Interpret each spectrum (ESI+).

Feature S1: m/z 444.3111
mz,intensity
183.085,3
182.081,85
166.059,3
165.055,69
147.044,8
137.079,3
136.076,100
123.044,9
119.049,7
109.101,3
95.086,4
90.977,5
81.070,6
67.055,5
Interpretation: [M+H]+ of FA 18:2 amide of tyrosine, C27H41NO4; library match, given at the level the spectrum supports. The chain is known only by its carbons and double bonds. (N-acyl amide). Retention 7.1 min.
Fragment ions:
- 81.070 C6H9+
- 95.086 C7H11+
- 109.101 C8H13+
- 119.049 C8H7O+
- 123.044 C7H7O2+
- 136.076 C8H10NO+
- 147.044 C9H7O2+
- 165.055 C9H9O3+
- 182.081 C9H12NO3+

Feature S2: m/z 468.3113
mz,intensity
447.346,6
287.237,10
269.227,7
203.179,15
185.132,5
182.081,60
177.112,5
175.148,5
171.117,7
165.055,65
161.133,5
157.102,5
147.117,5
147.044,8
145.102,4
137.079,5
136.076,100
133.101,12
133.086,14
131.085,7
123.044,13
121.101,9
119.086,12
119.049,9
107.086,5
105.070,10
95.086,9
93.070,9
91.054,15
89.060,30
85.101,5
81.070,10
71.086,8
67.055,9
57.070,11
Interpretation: [M+H]+ of FA 20:4 amide of tyrosine, C29H41NO4; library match, given at the level the spectrum supports. (N-acyl amide). Retention 7.1 min.
Fragment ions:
- 57.070 C4H9+
- 67.055 C5H7+
- 71.086 C5H11+
- 81.070 C6H9+
- 85.101 C6H13+
- 91.054 C7H7+
- 93.070 C7H9+
- 95.086 C7H11+
- 105.070 C8H9+
- 107.086 C8H11+
- 119.049 C8H7O+
- 119.086 C9H11+
- 121.101 C9H13+
- 123.044 C7H7O2+
- 131.085 C10H11+
- 133.101 C10H13+
- 136.076 C8H10NO+
- 145.102 C11H13+
- 147.044 C9H7O2+
- 147.117 C11H15+
- 157.102 C12H13+
- 161.133 C12H17+
- 165.055 C9H9O3+
- 171.117 C13H15+
- 175.148 C13H19+
- 182.081 C9H12NO3+
- 185.132 C14H17+
- 203.179 C15H23+
- 269.227 C20H29+
- 287.237 C20H31O+

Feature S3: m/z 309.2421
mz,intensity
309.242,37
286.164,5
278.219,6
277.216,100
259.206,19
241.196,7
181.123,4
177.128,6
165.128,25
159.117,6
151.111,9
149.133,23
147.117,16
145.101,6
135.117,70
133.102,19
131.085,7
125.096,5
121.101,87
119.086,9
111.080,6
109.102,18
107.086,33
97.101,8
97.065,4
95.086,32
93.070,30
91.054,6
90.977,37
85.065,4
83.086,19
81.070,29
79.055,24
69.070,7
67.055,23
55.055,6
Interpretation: The ion is C19H33O3+. Class: Fatty Acyls. (p = 1.00). Retention 7.1 min.
Fragment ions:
- 55.055 C4H7+
- 67.055 C5H7+
- 69.070 C5H9+
- 79.055 C6H7+
- 81.070 C6H9+
- 83.086 C6H11+
- 85.065 C5H9O+
- 91.054 C7H7+
- 93.070 C7H9+
- 95.086 C7H11+
- 97.065 C6H9O+
- 97.101 C7H13+
- 107.086 C8H11+
- 109.102 C8H13+
- 111.080 C7H11O+
- 119.086 C9H11+
- 121.101 C9H13+
- 125.096 C8H13O+
- 131.085 C10H11+
- 133.102 C10H13+
- 135.117 C10H15+
- 145.101 C11H13+
- 147.117 C11H15+
- 149.133 C11H17+
- 151.111 C10H15O+
- 159.117 C12H15+
- 165.128 C11H17O+
- 177.128 C12H17O+
- 181.123 C11H17O2+
- 241.196 C18H25+ loss of CH8O3
- 259.206 C18H27O+ loss of CH6O2
- 277.216 C18H29O2+ loss of CH4O
- 309.242 C19H33O3+ (precursor)

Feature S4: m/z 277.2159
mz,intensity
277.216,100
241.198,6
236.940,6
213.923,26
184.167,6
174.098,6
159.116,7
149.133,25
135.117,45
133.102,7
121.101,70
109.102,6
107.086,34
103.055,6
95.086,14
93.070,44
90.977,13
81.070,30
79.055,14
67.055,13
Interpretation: The ion is C18H29O2+. (p = 1.00) Possibly an in-source product of S3. Retention 7.1 min.
Fragment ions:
- 67.055 C5H7+
- 79.055 C6H7+
- 81.070 C6H9+
- 93.070 C7H9+
- 95.086 C7H11+
- 103.055 C8H7+
- 107.086 C8H11+
- 109.102 C8H13+
- 121.101 C9H13+
- 133.102 C10H13+
- 135.117 C10H15+
- 149.133 C11H17+
- 159.116 C12H15+
- 277.216 C18H29O2+ (precursor)

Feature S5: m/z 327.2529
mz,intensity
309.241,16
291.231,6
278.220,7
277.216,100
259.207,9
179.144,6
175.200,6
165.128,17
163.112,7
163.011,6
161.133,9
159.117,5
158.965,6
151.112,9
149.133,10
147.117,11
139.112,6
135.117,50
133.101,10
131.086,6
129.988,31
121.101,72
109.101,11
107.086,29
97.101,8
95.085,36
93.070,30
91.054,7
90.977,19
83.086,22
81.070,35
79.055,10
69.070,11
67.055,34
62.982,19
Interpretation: The ion is C19H35O4+. (p = 1.00). Retention 7.2 min.
Fragment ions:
- 67.055 C5H7+
- 69.070 C5H9+
- 79.055 C6H7+
- 81.070 C6H9+
- 83.086 C6H11+
- 91.054 C7H7+
- 93.070 C7H9+
- 95.085 C7H11+
- 97.101 C7H13+
- 107.086 C8H11+
- 109.101 C8H13+
- 121.101 C9H13+
- 131.086 C10H11+
- 133.101 C10H13+
- 135.117 C10H15+
- 139.112 C9H15O+
- 147.117 C11H15+
- 149.133 C11H17+
- 151.112 C10H15O+
- 159.117 C12H15+
- 161.133 C12H17+
- 163.112 C11H15O+
- 165.128 C11H17O+
- 179.144 C12H19O+
- 259.207 C18H27O+ loss of CH8O3
- 277.216 C18H29O2+ loss of CH6O2
- 291.231 C19H31O2+ loss of 2 H2O

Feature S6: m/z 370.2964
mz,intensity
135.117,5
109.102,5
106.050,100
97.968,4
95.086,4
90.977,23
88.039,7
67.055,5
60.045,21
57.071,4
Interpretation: The ion is C21H40NO4+. Class: Carboxylic acids and derivatives. (p = 1.00). Retention 7.2 min.
Fragment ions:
- 60.045 C2H6NO+
- 67.055 C5H7+
- 88.039 C3H6NO2+
- 95.086 C7H11+
- 106.050 C3H8NO3+
- 109.102 C8H13+
- 135.117 C10H15+

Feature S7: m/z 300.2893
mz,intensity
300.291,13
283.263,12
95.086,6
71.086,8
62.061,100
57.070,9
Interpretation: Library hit: Palmitoylethanolamide; C18H37NO2; [M+H]+; CCCCCCCCCCCCCCCC(=O)NCCO. Lipid shorthand: NAE 16:0. Chain isomers are possible. Retention 7.2 min.
Fragment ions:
- 57.070 C4H9+
- 62.061 C2H8NO+
- 71.086 C5H11+
- 95.086 C7H11+
- 283.263 C18H35O2+ loss of NH3
- 300.291 C18H38NO2+ (precursor)

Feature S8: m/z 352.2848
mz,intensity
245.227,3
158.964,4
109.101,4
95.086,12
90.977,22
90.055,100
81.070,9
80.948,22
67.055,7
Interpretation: Level 3: C21H37NO3 | [M+H]+ | FA 18:2 amide of alanine or isomer. Belongs to N-acyl amide. Retention 7.3 min.
Fragment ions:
- 67.055 C5H7+
- 81.070 C6H9+
- 90.055 C3H8NO2+
- 95.086 C7H11+
- 109.101 C8H13+
- 245.227 C18H29+

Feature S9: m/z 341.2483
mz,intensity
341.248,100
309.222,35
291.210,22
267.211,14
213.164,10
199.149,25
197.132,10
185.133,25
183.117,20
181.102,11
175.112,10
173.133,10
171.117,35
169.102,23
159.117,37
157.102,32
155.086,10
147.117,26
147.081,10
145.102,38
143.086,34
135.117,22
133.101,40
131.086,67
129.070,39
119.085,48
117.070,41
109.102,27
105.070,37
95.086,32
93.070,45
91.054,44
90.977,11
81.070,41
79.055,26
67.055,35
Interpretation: The ion is C23H33O2+. (p = 1.00). Retention 7.3 min.
Fragment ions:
- 67.055 C5H7+
- 79.055 C6H7+
- 81.070 C6H9+
- 91.054 C7H7+
- 93.070 C7H9+
- 95.086 C7H11+
- 105.070 C8H9+
- 109.102 C8H13+
- 117.070 C9H9+
- 119.085 C9H11+
- 129.070 C10H9+
- 131.086 C10H11+
- 133.101 C10H13+
- 135.117 C10H15+
- 143.086 C11H11+
- 145.102 C11H13+
- 147.081 C10H11O+
- 147.117 C11H15+
- 155.086 C12H11+
- 157.102 C12H13+
- 159.117 C12H15+
- 169.102 C13H13+
- 171.117 C13H15+
- 173.133 C13H17+
- 175.112 C12H15O+
- 181.102 C14H13+
- 183.117 C14H15+
- 185.133 C14H17+
- 197.132 C15H17+
- 199.149 C15H19+
- 213.164 C16H21+
- 267.211 C20H27+ loss of C3H6O2
- 291.210 C22H27+ loss of CH6O2
- 309.222 C22H29O+ loss of CH4O
- 341.248 C23H33O2+ (precursor)

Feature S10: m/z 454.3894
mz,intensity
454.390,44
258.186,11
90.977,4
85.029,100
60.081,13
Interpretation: [M+H]+ of CAR 20:1, C27H51NO4 (rule-based lipid annotation). Double-bond position and branching are not determined. Retention 7.4 min.
Fragment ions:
- 60.081 C3H10N+
- 85.029 C4H5O2+
- 454.390 C27H52NO4+ (precursor)

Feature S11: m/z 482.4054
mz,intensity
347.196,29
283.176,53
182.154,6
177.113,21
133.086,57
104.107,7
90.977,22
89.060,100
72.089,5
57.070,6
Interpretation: Ion C25H56NO7+, likely [M+NH4]+ of C25H52O7; structure open. Class: Organooxygen compounds. (p = 0.90). Retention 7.4 min.
Fragment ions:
- 57.070 C4H9+
- 182.154 C11H20NO+
- 283.176 C12H27O7+
Chance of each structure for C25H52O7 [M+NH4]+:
- CCCCCCCCCCCCCOCCOCCOCCOCCOCCOCCO: 28%
- CCCCCCCCCCCC(C)OCCOCCOCCOCCOCCOCCO (in silico): 6%
- not listed: 66%

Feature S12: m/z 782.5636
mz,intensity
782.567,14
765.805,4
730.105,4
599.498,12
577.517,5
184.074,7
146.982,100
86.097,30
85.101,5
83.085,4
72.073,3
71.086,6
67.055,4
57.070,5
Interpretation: [M+Na]+ of PC 34:1, C42H82NO8P. (p = 0.91). Retention 7.4 min.
Fragment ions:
- 57.070 C4H9+
- 67.055 C5H7+
- 71.086 C5H11+
- 83.085 C6H11+
- 85.101 C6H13+
- 86.097 C5H12N+
- 146.982 C2H5NaO4P+
- 782.567 C42H82NNaO8P+ (precursor)
